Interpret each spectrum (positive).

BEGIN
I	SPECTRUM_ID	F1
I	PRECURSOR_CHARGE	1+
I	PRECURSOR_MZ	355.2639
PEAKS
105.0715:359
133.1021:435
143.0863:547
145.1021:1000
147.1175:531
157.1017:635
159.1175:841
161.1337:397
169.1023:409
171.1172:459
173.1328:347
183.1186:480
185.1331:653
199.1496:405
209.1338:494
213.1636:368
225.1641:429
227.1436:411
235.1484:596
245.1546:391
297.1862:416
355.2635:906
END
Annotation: Composition C24H35O2+; not identified further. Likely class: Steroids and steroid derivatives. Confidence 0.98. Retention 5.0 min.
Structure candidates for C24H38O4 [M+H-2H2O]+, most likely first: Apocholic acid, CC(CCC(=O)O)C1CCC2=C3CCC4CC(O)CCC4(C)C3CC(O)C21C, p=10%; 3a,7k-chenodeoxy-cholic-acid, CC(CCC(=O)O)C1CCC2C3C(=O)CC4CC(O)CCC4(C)C3CCC12C, p=5%; 7-Ketoisodeoxycholic acid, CC(CCC(=O)O)C1CCC2C3C(=O)CC4CCCCC4(C)C3CC(O)C12C, p=4%; none of these, p=81%
Annotated peaks: 355.2635 = C24H35O2+ precursor; 297.1862 = C20H25O2+ (C4H10 lost); 245.1546 = C16H21O2+; 227.1436 = C16H19O+; 225.1641 = C17H21+; 213.1636 = C16H21+; 209.1338 = C16H17+; 199.1496 = C15H19+; 185.1331 = C14H17+; 183.1186 = C14H15+; 173.1328 = C13H17+; 171.1172 = C13H15+; 169.1023 = C13H13+; 161.1337 = C12H17+; 159.1175 = C12H15+; 157.1017 = C12H13+; 147.1175 = C11H15+; 145.1021 = C11H13+; 143.0863 = C11H11+; 133.1021 = C10H13+; 105.0715 = C8H9+

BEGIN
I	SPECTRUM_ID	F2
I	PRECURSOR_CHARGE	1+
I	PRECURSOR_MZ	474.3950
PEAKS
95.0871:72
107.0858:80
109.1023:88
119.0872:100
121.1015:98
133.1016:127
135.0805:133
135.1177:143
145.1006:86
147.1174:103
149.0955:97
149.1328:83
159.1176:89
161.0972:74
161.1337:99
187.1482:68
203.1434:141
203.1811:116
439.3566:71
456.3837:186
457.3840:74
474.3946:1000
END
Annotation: Composition C30H52NO3+; not identified further. Confidence 1.00. Retention 5.2 min.
Annotated peaks: 474.3946 = C30H52NO3+ precursor; 456.3837 = C30H50NO2+ (H2O lost); 439.3566 = C30H47O2+ (H2O + NH3 lost); 203.1811 = C15H23+; 203.1434 = C14H19O+; 187.1482 = C14H19+; 161.1337 = C12H17+; 161.0972 = C11H13O+; 159.1176 = C12H15+; 149.1328 = C11H17+; 147.1174 = C11H15+; 135.1177 = C10H15+; 135.0805 = C9H11O+; 133.1016 = C10H13+; 121.1015 = C9H13+; 119.0872 = C9H11+; 109.1023 = C8H13+; 107.0858 = C8H11+; 95.0871 = C7H11+

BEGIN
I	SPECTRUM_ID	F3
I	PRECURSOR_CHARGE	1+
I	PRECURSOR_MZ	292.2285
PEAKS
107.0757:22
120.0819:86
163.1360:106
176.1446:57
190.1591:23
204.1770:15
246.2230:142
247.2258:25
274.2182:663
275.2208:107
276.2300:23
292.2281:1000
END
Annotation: C18H30NO2+; most likely C18H29NO2 as [M+H]+. No structure assigned. Confidence 0.99. Retention 4.4 min.
Annotated peaks: 292.2281 = C18H30NO2+ precursor; 274.2182 = C18H28NO+ (H2O lost); 246.2230 = C17H28N+ (CH2O2 lost); 176.1446 = C12H18N+; 163.1360 = C11H17N+•; 120.0819 = C8H10N+

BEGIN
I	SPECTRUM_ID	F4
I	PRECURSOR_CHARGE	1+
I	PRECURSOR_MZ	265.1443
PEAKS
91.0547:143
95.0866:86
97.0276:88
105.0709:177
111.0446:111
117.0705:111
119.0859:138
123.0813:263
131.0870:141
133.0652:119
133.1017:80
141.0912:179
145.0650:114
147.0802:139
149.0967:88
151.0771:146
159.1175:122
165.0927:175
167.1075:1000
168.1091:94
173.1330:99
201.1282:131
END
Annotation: Composition C15H21O4+; not identified further. Confidence 1.00. Retention 3.8 min.
Annotated peaks: 201.1282 = C14H17O+ (CH2O2 + H2O lost); 173.1330 = C13H17+ (C2H4O4 lost); 167.1075 = C10H15O2+ (C5H6O2 lost); 165.0927 = C10H13O2+; 159.1175 = C12H15+; 151.0771 = C9H11O2+; 149.0967 = C10H13O+; 147.0802 = C10H11O+; 145.0650 = C10H9O+; 141.0912 = C8H13O2+; 133.1017 = C10H13+; 133.0652 = C9H9O+; 131.0870 = C10H11+; 123.0813 = C8H11O+; 119.0859 = C9H11+; 117.0705 = C9H9+; 111.0446 = C6H7O2+; 105.0709 = C8H9+; 97.0276 = C5H5O2+; 95.0866 = C7H11+; 91.0547 = C7H7+

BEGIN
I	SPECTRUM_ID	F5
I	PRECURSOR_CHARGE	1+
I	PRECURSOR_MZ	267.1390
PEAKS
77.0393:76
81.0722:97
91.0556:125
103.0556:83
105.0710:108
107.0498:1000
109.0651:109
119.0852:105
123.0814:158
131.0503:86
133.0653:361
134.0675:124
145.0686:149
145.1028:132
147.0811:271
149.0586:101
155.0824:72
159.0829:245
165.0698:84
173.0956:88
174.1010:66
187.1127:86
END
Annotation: Composition C18H19O2+; not identified further. Confidence 0.96. Retention 4.1 min.
Annotated peaks: 187.1127 = C13H15O+ (C5H4O lost); 173.0956 = C12H13O+ (C6H6O lost); 165.0698 = C13H9+; 147.0811 = C10H11O+; 145.1028 = C11H13+; 133.0653 = C9H9O+; 131.0503 = C9H7O+; 123.0814 = C8H11O+; 119.0852 = C9H11+; 109.0651 = C7H9O+; 107.0498 = C7H7O+; 105.0710 = C8H9+; 103.0556 = C8H7+; 91.0556 = C7H7+; 77.0393 = C6H5+

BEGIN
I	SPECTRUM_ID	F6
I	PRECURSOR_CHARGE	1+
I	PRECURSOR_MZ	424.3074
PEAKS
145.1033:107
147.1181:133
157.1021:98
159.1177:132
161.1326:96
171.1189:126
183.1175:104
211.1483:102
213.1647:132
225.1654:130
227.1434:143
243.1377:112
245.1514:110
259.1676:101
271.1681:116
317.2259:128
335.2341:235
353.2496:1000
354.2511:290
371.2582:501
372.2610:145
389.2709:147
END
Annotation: C24H42NO5+; most likely C24H38O5 as [M+NH4]+. No structure assigned. Likely class: Steroids and steroid derivatives. Confidence 0.92. Retention 5.1 min.
Structure candidates for C24H38O5 [M+NH4]+, most likely first: 3-alpha-7-beta-12-keto, CC(CCC(=O)O)C1CCC2C3C(O)CC4CC(O)CCC4(C)C3CC(=O)C12C, p=28%; 7-Ketodeoxycholic acid, CC(CCC(=O)O)C1CCC2C3C(=O)CC4CC(O)CCC4(C)C3CC(O)C12C, p=8%; 3-Dehydrocholic acid, CC(CCC(=O)O)C1CCC2C3C(O)CC4CC(=O)CCC4(C)C3CC(O)C12C, p=4%; none of these, p=60%
Annotated peaks: 389.2709 = C24H37O4+ (H2O + NH3 lost); 371.2582 = C24H35O3+ (2 H2O + NH3 lost); 353.2496 = C24H33O2+ (H9NO3 lost); 227.1434 = C16H19O+; 225.1654 = C17H21+; 213.1647 = C16H21+; 211.1483 = C16H19+; 183.1175 = C14H15+; 171.1189 = C13H15+; 161.1326 = C12H17+; 159.1177 = C12H15+; 157.1021 = C12H13+; 147.1181 = C11H15+

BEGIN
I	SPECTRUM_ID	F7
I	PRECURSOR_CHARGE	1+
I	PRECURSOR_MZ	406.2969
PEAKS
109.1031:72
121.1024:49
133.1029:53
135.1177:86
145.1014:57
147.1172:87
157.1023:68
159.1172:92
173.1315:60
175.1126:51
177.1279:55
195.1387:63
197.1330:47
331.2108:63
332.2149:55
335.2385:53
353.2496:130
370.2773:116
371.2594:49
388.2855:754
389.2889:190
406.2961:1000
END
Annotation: Composition C24H40NO4+; not identified further. Likely class: Steroids and steroid derivatives. Confidence 1.00. Retention 4.3 min.
Annotated peaks: 406.2961 = C24H40NO4+ precursor; 388.2855 = C24H38NO3+ (H2O lost); 371.2594 = C24H35O3+ (H2O + NH3 lost); 370.2773 = C24H36NO2+ (2 H2O lost); 353.2496 = C24H33O2+ (2 H2O + NH3 lost); 335.2385 = C24H31O+ (H9NO3 lost); 197.1330 = C15H17+; 195.1387 = C12H19O2+; 177.1279 = C12H17O+; 175.1126 = C12H15O+; 159.1172 = C12H15+; 157.1023 = C12H13+; 147.1172 = C11H15+; 145.1014 = C11H13+; 135.1177 = C10H15+; 133.1029 = C10H13+; 121.1024 = C9H13+

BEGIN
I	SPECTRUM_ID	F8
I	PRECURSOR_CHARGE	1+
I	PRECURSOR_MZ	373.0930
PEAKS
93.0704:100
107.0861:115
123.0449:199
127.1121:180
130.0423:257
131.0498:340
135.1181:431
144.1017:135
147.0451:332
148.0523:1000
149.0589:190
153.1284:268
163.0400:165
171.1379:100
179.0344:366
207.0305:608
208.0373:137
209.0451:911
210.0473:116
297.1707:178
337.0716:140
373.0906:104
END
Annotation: C19H17O8+; most likely C19H16O8 as [M+H]+. No structure assigned. Likely class: Coumarinolignans. Confidence 0.95. Retention 4.0 min.
Structure candidates for C19H16O8 [M+H]+, most likely first: COc1c2c(cc3ccc(=O)oc13)OC(c1ccc(O)c(O)c1)C(CO)O2, p=12%; COc1cc2ccc(=O)oc2c2c1OC(c1ccc(O)c(O)c1)C(CO)O2 (in silico), p=6%; COc1cc2ccc(=O)oc2c2c1OC(CO)C(c1ccc(O)c(O)c1)O2 (in silico), p=4%; none of these, p=78%
Annotated peaks: 373.0906 = C19H17O8+ precursor; 337.0716 = C19H13O6+ (2 H2O lost); 209.0451 = C10H9O5+; 208.0373 = C10H8O5+•; 207.0305 = C10H7O5+; 179.0344 = C9H7O4+; 163.0400 = C9H7O3+; 148.0523 = C9H8O2+•; 147.0451 = C9H7O2+; 131.0498 = C9H7O+; 130.0423 = C9H6O+•; 123.0449 = C7H7O2+; 107.0861 = C8H11+; 93.0704 = C7H9+

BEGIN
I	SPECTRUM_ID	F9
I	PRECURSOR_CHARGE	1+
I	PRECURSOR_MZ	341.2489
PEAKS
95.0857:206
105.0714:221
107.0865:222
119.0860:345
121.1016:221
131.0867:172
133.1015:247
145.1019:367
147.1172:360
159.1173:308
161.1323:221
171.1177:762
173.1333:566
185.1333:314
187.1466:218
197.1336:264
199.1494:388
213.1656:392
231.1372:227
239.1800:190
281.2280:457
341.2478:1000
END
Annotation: Composition C23H33O2+; not identified further. Confidence 1.00. Retention 5.0 min.
Annotated peaks: 341.2478 = C23H33O2+ precursor; 281.2280 = C21H29+ (C2H4O2 lost); 239.1800 = C18H23+; 231.1372 = C15H19O2+; 213.1656 = C16H21+; 199.1494 = C15H19+; 197.1336 = C15H17+; 185.1333 = C14H17+; 173.1333 = C13H17+; 171.1177 = C13H15+; 161.1323 = C12H17+; 159.1173 = C12H15+; 147.1172 = C11H15+; 145.1019 = C11H13+; 133.1015 = C10H13+; 131.0867 = C10H11+; 121.1016 = C9H13+; 119.0860 = C9H11+; 107.0865 = C8H11+; 105.0714 = C8H9+; 95.0857 = C7H11+

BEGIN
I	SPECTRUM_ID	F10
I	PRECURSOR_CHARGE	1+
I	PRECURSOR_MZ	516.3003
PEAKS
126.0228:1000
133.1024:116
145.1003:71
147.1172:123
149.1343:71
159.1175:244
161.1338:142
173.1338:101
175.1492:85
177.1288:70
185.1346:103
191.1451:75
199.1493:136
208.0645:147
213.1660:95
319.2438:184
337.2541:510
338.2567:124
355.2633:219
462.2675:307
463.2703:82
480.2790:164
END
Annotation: C26H46NO7S+; most likely C26H45NO7S as [M+H]+. No structure assigned. Likely class: Steroids and steroid derivatives. Confidence 0.98. Retention 4.3 min.
Structure candidates for C26H45NO7S [M+H]+, most likely first: taurohyocholic acid, CC(CCC(=O)NCCS(=O)(=O)O)C1CCC2C3C(O)C(O)C4CC(O)CCC4(C)C3CCC12C, p=30%; CC(CCC(=O)NCCS(=O)(=O)O)C1CCC2C3(O)CCC4CC(O)CCC4(C)C3CC(O)C12C, p=5%; CC(CCC(=O)NCCS(=O)(=O)O)C1CCC2C3CC(O)C4CC(O)CCC4(C)C3CC(O)C12C, p=3%; none of these, p=62%
Annotated peaks: 480.2790 = C26H42NO5S+ (2 H2O lost); 462.2675 = C26H40NO4S+ (3 H2O lost); 355.2633 = C24H35O2+; 337.2541 = C24H33O+; 319.2438 = C24H31+; 213.1660 = C16H21+; 208.0645 = C7H14NO4S+; 199.1493 = C15H19+; 191.1451 = C13H19O+; 185.1346 = C14H17+; 177.1288 = C12H17O+; 175.1492 = C13H19+; 173.1338 = C13H17+; 161.1338 = C12H17+; 159.1175 = C12H15+; 149.1343 = C11H17+; 147.1172 = C11H15+; 133.1024 = C10H13+; 126.0228 = C2H8NO3S+

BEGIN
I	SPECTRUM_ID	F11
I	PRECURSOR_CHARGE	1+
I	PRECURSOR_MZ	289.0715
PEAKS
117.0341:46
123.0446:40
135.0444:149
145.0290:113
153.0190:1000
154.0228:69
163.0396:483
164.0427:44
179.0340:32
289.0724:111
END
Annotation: [M+H]+ of Eriodictyol (C15H12O6); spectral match. O=C1CC(c2ccc(O)c(O)c2)Oc2cc(O)cc(O)c21 The isomer O=C1c2cc(O)cc(O)c2OCC1c1ccc(O)c(O)c1 fits about as well. Class: Phenylpropanoids and polyketides > Flavonoids. Retention 4.1 min.
Annotated peaks: 289.0724 = C15H13O6+ precursor; 179.0340 = C9H7O4+; 163.0396 = C9H7O3+; 153.0190 = C7H5O4+; 145.0290 = C9H5O2+; 135.0444 = C8H7O2+; 123.0446 = C7H7O2+; 117.0341 = C8H5O+

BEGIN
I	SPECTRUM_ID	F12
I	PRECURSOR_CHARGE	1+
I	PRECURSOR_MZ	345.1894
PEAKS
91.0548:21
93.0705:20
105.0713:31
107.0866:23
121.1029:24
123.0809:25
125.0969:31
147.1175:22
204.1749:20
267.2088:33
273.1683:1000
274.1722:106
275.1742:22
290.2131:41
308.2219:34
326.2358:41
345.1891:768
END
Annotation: C15H30NaO7+; most likely C15H30O7 as [M+Na]+. No structure assigned. Confidence 0.92. Retention 4.0 min.
Structure candidates for C15H30O7 [M+Na]+, most likely first: CC(O)COC(C)COC(C)COC(C)COCCC(=O)O, p=22%; CC(O)COC(C)COC(C)COC(C)COC(C)C(=O)O (in silico), p=12%; CCCCOCCOCCOCCOCCOCCC(=O)O, p=7%; none of these, p=59%
Annotated peaks: 345.1891 = C15H30NaO7+ precursor; 273.1683 = C12H26NaO5+ (C3H4O2 lost)

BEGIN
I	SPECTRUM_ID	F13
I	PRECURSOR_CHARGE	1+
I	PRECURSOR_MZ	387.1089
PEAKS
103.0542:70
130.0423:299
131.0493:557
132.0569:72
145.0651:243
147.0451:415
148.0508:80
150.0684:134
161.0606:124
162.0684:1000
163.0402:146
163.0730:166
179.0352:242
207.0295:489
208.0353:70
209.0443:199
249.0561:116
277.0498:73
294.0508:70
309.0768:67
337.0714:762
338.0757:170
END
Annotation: C20H18O8, seen as [M+H]+. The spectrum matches Cleomiscosin A, COc1cc(C2Oc3c(OC)cc4ccc(=O)oc4c3OC2CO)ccc1O (MSI level 2). (Coumarinolignans). Retention 4.3 min.
Annotated peaks: 337.0714 = C19H13O6+ (CH6O2 lost); 309.0768 = C18H13O5+ (C2H6O3 lost); 277.0498 = C17H9O4+; 249.0561 = C16H9O3+; 209.0443 = C10H9O5+; 207.0295 = C10H7O5+; 179.0352 = C9H7O4+; 163.0402 = C9H7O3+; 162.0684 = C10H10O2+•; 161.0606 = C10H9O2+; 150.0684 = C9H10O2+•; 147.0451 = C9H7O2+; 145.0651 = C10H9O+; 131.0493 = C9H7O+; 130.0423 = C9H6O+•; 103.0542 = C8H7+

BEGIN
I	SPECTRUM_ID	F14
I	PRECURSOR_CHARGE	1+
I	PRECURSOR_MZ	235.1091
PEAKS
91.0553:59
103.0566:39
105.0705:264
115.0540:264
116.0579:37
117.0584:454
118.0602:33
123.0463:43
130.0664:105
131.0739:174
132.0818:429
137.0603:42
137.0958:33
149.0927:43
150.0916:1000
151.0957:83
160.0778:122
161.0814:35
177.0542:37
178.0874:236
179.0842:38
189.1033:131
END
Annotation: C12H15N2O3+; most likely C12H14N2O3 as [M+H]+. No structure assigned. Likely class: Carboxylic acids and derivatives. Confidence 0.99. Retention 4.2 min.
Structure candidates for C12H14N2O3 [M+H]+, most likely first: C=CCCc1ccc(C(=O)NCC(=O)O)nc1 (in silico), p=17%; none of these, p=83%
Annotated peaks: 189.1033 = C11H13N2O+ (CH2O2 lost); 178.0874 = C10H12NO2+ (C2H3NO lost); 150.0916 = C9H12NO+ (C3H3NO2 lost); 137.0603 = C8H9O2+ (C4H6N2O lost); 132.0818 = C9H10N+; 131.0739 = C9H9N+•; 130.0664 = C9H8N+; 117.0584 = C8H7N+•; 115.0540 = C9H7+; 105.0705 = C8H9+; 91.0553 = C7H7+

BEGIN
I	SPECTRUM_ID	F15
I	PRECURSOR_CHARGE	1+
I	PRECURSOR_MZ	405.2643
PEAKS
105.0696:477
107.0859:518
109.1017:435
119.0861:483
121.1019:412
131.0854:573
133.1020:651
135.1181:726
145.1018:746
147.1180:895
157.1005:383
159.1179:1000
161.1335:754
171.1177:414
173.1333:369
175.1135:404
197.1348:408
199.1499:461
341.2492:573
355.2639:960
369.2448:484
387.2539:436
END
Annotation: Level 3: related to the [M+H-2H2O]+ ion of 1beta,3alpha,7alpha-Trihydroxy-5beta-cholan-24-oic Acid, CC(CCC(=O)O)C1CCC2C3C(O)CC4CC(O)CC(O)C4(C)C3CCC12C, with +O2 (+31.9898 Da). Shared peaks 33, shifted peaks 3. Ion formula C24H37O5+. Likely change: two more oxygens. The scaffold is a hypothesis. Retention 5.2 min.
Annotated peaks: 387.2539 = C24H35O4+ (H2O lost); 369.2448 = C24H33O3+ (2 H2O lost); 199.1499 = C15H19+; 197.1348 = C15H17+; 175.1135 = C12H15O+; 173.1333 = C13H17+; 171.1177 = C13H15+; 161.1335 = C12H17+; 159.1179 = C12H15+; 147.1180 = C11H15+; 145.1018 = C11H13+; 135.1181 = C10H15+; 133.1020 = C10H13+; 131.0854 = C10H11+; 121.1019 = C9H13+; 119.0861 = C9H11+; 109.1017 = C8H13+; 107.0859 = C8H11+; 105.0696 = C8H9+

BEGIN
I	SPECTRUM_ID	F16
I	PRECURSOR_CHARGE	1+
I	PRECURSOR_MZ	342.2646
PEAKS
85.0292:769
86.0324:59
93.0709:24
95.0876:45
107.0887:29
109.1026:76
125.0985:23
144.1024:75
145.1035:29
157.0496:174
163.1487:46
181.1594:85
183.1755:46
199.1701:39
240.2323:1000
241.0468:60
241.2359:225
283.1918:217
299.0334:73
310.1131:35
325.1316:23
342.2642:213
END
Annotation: Fragments are those of a acylcarnitine. Mass fits CAR 12:1, C19H35NO4, as [M+H]+. Retention 5.3 min.
Annotated peaks: 342.2642 = C19H36NO4+ precursor; 283.1918 = C16H27O4+ (C3H9N lost); 240.2323 = C15H30NO+; 183.1755 = C12H23O+; 181.1594 = C12H21O+; 163.1487 = C12H19+; 157.0496 = C7H9O4+; 144.1024 = C7H14NO2+; 109.1026 = C8H13+; 85.0292 = C4H5O2+

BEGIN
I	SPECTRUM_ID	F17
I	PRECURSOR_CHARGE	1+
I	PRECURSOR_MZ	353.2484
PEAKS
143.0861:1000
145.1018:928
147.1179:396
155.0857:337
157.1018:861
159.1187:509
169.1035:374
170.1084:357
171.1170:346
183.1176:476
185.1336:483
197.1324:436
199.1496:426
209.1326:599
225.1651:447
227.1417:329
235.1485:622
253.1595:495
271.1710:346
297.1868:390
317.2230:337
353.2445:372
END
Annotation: Composition C24H33O2+; not identified further. Likely class: Steroids and steroid derivatives. May be an in-source fragment. Confidence 1.00. Retention 5.0 min.
Annotated peaks: 297.1868 = C20H25O2+ (C4H8 lost); 271.1710 = C18H23O2+ (C6H10 lost); 253.1595 = C18H21O+; 235.1485 = C18H19+; 225.1651 = C17H21+; 209.1326 = C16H17+; 199.1496 = C15H19+; 197.1324 = C15H17+; 185.1336 = C14H17+; 183.1176 = C14H15+; 171.1170 = C13H15+; 159.1187 = C12H15+; 157.1018 = C12H13+; 155.0857 = C12H11+; 147.1179 = C11H15+; 145.1018 = C11H13+; 143.0861 = C11H11+

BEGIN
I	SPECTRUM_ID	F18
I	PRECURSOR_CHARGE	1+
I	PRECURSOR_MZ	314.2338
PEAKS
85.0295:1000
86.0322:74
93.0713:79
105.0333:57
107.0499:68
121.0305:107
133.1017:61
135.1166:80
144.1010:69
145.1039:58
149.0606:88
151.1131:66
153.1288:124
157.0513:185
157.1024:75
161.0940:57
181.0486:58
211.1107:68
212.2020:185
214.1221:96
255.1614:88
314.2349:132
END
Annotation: Composition C17H32NO4+; not identified further. Likely class: Fatty Acyls. Confidence 0.99. Retention 4.7 min.
Annotated peaks: 314.2349 = C17H32NO4+ precursor; 255.1614 = C14H23O4+ (C3H9N lost); 212.2020 = C13H26NO+; 157.1024 = C12H13+; 157.0513 = C7H9O4+; 153.1288 = C10H17O+; 151.1131 = C10H15O+; 149.0606 = C9H9O2+; 135.1166 = C10H15+; 133.1017 = C10H13+; 107.0499 = C7H7O+; 105.0333 = C7H5O+; 93.0713 = C7H9+; 85.0295 = C4H5O2+

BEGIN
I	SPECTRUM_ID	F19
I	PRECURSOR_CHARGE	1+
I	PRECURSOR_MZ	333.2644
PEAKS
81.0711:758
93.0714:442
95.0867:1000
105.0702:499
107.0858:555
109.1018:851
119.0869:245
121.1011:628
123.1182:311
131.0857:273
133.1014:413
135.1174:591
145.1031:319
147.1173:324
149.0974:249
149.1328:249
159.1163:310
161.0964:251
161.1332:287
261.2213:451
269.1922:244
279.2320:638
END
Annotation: C18H37O5+; most likely C18H36O5 as [M+H]+. No structure assigned. Likely class: Fatty Acyls. Confidence 0.95. Retention 4.8 min.
Annotated peaks: 279.2320 = C18H31O2+ (3 H2O lost); 261.2213 = C18H29O+ (H8O4 lost); 161.1332 = C12H17+; 161.0964 = C11H13O+; 149.1328 = C11H17+; 149.0974 = C10H13O+; 147.1173 = C11H15+; 145.1031 = C11H13+; 135.1174 = C10H15+; 133.1014 = C10H13+; 131.0857 = C10H11+; 123.1182 = C9H15+; 121.1011 = C9H13+; 119.0869 = C9H11+; 109.1018 = C8H13+; 107.0858 = C8H11+; 105.0702 = C8H9+; 95.0867 = C7H11+; 93.0714 = C7H9+; 81.0711 = C6H9+

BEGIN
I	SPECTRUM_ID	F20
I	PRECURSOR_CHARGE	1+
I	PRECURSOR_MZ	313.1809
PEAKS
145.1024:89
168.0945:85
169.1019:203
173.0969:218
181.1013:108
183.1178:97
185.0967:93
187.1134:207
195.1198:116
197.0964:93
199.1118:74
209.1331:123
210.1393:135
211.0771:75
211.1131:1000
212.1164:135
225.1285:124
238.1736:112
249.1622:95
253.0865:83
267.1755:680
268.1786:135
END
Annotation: C20H25O3+; most likely C20H24O3 as [M+H]+. No structure assigned. Confidence 0.87. Retention 4.3 min.
Structure candidates for C20H24O3 [M+H]+, most likely first: CCc1c(C)ccc2c1C(=O)CC1C3(C)CCCC21COC3=O, p=26%; C=C(C)c1ccc2c(c1)C(=O)CC1C(C)(C(=O)O)CCCC21C (in silico), p=8%; CCc1c(C)ccc2c1C(=O)CC1C3(C)CCCC21OCC3=O, p=4%; none of these, p=62%
Annotated peaks: 267.1755 = C19H23O+ (CH2O2 lost); 238.1736 = C18H22+•; 225.1285 = C16H17O+ (C4H8O2 lost); 211.1131 = C15H15O+; 211.0771 = C14H11O2+; 209.1331 = C16H17+; 199.1118 = C14H15O+; 197.0964 = C14H13O+; 187.1134 = C13H15O+; 185.0967 = C13H13O+; 183.1178 = C14H15+; 181.1013 = C14H13+; 173.0969 = C12H13O+; 169.1019 = C13H13+; 145.1024 = C11H13+

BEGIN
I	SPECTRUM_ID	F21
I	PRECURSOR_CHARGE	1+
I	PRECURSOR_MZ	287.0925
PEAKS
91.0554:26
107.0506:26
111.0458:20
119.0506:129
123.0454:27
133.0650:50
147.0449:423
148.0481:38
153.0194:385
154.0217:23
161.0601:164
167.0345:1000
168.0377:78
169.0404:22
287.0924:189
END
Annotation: Formula C16H14O5, ion [M+H]+. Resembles Sakuranetin (COc1cc(O)c2c(c1)OC(c1ccc(O)cc1)CC2=O) but not peak for peak; possibly an isomer. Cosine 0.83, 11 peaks. Retention 5.3 min.
Annotated peaks: 287.0924 = C16H15O5+ precursor; 167.0345 = C8H7O4+; 147.0449 = C9H7O2+; 123.0454 = C7H7O2+; 119.0506 = C8H7O+; 111.0458 = C6H7O2+; 107.0506 = C7H7O+; 91.0554 = C7H7+

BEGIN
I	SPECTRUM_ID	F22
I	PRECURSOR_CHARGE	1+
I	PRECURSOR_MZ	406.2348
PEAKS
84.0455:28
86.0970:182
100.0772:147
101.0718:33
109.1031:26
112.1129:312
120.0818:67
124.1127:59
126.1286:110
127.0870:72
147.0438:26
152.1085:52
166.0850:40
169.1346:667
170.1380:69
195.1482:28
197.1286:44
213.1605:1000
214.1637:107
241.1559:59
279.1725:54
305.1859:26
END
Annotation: C21H32N3O5+; most likely C21H31N3O5 as [M+H]+. No structure assigned. Confidence 0.93. Retention 4.0 min.
Annotated peaks: 279.1725 = C15H23N2O3+; 241.1559 = C12H21N2O3+; 213.1605 = C11H21N2O2+; 197.1286 = C10H17N2O2+; 169.1346 = C9H17N2O+; 152.1085 = C9H14NO+; 127.0870 = C6H11N2O+; 126.1286 = C8H16N+; 124.1127 = C8H14N+; 120.0818 = C8H10N+; 112.1129 = C7H14N+; 100.0772 = C5H10NO+; 86.0970 = C5H12N+

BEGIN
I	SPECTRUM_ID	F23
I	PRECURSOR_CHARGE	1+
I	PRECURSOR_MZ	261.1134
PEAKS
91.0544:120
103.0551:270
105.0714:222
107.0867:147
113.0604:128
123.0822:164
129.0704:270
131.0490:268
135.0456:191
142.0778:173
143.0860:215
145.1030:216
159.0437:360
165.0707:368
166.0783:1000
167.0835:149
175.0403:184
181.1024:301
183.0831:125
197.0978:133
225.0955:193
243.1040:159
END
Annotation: Composition C15H17O4+; not identified further. Confidence 0.98. Retention 4.0 min.
Annotated peaks: 243.1040 = C15H15O3+ (H2O lost); 197.0978 = C14H13O+ (CH2O2 + H2O lost); 181.1024 = C14H13+ (CH4O4 lost); 175.0403 = C10H7O3+ (C5H10O lost); 166.0783 = C13H10+•; 165.0707 = C13H9+ (C2H8O4 lost); 159.0437 = C10H7O2+; 145.1030 = C11H13+; 143.0860 = C11H11+; 142.0778 = C11H10+•; 135.0456 = C8H7O2+; 131.0490 = C9H7O+; 129.0704 = C10H9+; 123.0822 = C8H11O+; 113.0604 = C6H9O2+; 107.0867 = C8H11+; 105.0714 = C8H9+; 103.0551 = C8H7+; 91.0544 = C7H7+

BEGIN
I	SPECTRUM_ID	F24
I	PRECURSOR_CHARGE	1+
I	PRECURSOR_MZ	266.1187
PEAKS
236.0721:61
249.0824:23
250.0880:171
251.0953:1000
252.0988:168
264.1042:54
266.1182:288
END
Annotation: Tentative composition C17H16NO2+. Confidence 0.63. Retention 4.6 min.
Annotated peaks: 266.1182 = C17H16NO2+ precursor; 251.0953 = C16H13NO2+•; 250.0880 = C16H12NO2+ (CH4 lost); 236.0721 = C15H10NO2+ (C2H6 lost)

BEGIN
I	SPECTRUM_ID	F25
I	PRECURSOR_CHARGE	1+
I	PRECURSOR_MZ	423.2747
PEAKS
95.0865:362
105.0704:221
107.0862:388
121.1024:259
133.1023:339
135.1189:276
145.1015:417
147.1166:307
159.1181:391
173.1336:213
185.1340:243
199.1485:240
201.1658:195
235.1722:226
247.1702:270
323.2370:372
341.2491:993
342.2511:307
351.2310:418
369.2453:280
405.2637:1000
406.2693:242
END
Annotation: C24H39O6+; most likely C24H38O6 as [M+H]+. No structure assigned. Confidence 0.93. Retention 5.2 min.
Annotated peaks: 405.2637 = C24H37O5+ (H2O lost); 369.2453 = C24H33O3+ (3 H2O lost); 351.2310 = C24H31O2+ (H8O4 lost); 341.2491 = C23H33O2+ (CH6O4 lost); 323.2370 = C23H31O+; 247.1702 = C16H23O2+; 235.1722 = C15H23O2+; 201.1658 = C15H21+; 199.1485 = C15H19+; 185.1340 = C14H17+; 173.1336 = C13H17+; 159.1181 = C12H15+; 147.1166 = C11H15+; 145.1015 = C11H13+; 133.1023 = C10H13+; 121.1024 = C9H13+; 107.0862 = C8H11+; 105.0704 = C8H9+; 95.0865 = C7H11+

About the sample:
Organism or sample type: Mus musculus
Instrument: maXis
Preparation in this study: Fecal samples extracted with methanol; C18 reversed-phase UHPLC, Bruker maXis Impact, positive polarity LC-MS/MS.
Extract: methanol
Method: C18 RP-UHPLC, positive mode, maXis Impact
Material: feces
Dataset: SEED Mouse Fecal
Tags: mouse, fecal, SEED
